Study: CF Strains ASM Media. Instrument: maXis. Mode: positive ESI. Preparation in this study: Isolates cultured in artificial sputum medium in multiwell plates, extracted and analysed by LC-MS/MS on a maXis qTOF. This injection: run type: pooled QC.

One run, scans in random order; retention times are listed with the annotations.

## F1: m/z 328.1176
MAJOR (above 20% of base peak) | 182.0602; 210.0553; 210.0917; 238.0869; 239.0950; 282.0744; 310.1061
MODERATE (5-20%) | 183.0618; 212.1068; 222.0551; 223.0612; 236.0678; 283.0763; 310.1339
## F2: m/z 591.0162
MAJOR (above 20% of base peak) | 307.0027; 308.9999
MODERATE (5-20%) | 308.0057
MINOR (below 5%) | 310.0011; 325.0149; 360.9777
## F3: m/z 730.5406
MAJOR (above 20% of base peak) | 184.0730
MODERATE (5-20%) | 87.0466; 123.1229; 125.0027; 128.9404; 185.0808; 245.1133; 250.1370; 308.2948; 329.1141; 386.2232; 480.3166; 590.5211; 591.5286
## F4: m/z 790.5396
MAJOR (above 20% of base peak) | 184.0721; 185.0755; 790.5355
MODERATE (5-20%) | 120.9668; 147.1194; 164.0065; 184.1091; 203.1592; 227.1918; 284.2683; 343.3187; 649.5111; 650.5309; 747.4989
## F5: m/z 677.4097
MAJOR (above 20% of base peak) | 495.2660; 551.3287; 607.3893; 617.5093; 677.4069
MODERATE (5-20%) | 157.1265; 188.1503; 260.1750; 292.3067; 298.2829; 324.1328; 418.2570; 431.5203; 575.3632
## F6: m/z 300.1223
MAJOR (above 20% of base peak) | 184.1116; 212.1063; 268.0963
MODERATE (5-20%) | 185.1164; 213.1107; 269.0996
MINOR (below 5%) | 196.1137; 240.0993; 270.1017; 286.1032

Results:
F1 (328.1176): Ion C18H18NO5+, likely [M+H]+ of C18H17NO5; structure open. Eluted at 190 s.
Peaks:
  m/z 310.1061 C18H16NO4+ (loss of H2O)
  m/z 282.0744 C16H12NO4+ (loss of C2H6O)
  m/z 238.0869 C15H12NO2+ (loss of C3H6O3)
  m/z 223.0612 C11H11O5+ (loss of C7H7N)
  m/z 222.0551 C14H8NO2+ (loss of C4H10O3)
  m/z 212.1068 C14H14NO+ (loss of C4H4O4)
  m/z 210.0917 C14H12NO+ (loss of C4H6O4)
  m/z 210.0553 C13H8NO2+ (loss of C5H10O3)
  m/z 182.0602 C12H8NO+ (loss of C6H10O4)
F2 (591.0162): Ion formula C20H18Cl2N8NaO4S2+; adduct and structure open. Eluted at 217 s.
F3 (730.5406): Fragments are those of a phosphatidylcholine. Mass fits PC 32:2, C40H76NO8P, as [M+H]+. Sum composition; the individual chains are not resolved. Eluted at 435 s.
Peaks:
  m/z 329.1141 C15H22O6P+
  m/z 308.2948 C20H38NO+
  m/z 245.1133 C8H22O6P+
  m/z 185.0808 C9H13O4+
F4 (790.5396): Best ion formula, uncertain: C45H77NO8P+. Class: Glycerophospholipids. Eluted at 666 s.
Peaks:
  m/z 790.5355 C45H77NO8P+ (precursor)
  m/z 747.4989 C43H72O8P+ (loss of C2H5N)
  m/z 343.3187 C21H43O3+
  m/z 184.1091 C6H19NO3P+
F5 (677.4097): Formula only (level 4): C40H49FN8O, [M+H]+. Eluted at 781 s.
Peaks:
  m/z 677.4069 C40H50FN8O+ (precursor)
  m/z 260.1750 C15H22N3O+
  m/z 188.1503 C7H18N5O+
F6 (300.1223): Ion C17H18NO4+, likely [M+H]+ of C17H17NO4; structure open. Eluted at 329 s.
Peaks:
  m/z 268.0963 C16H14NO3+ (loss of CH4O)
  m/z 212.1063 C14H14NO+ (loss of C3H4O3)
  m/z 184.1116 C13H14N+ (loss of C4H4O4)
Structure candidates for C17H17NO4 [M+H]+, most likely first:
  20% COC(=O)c1cc2cc3c4c(c2oc1=O)CCCN4CCC3 (in silico)
  80% other
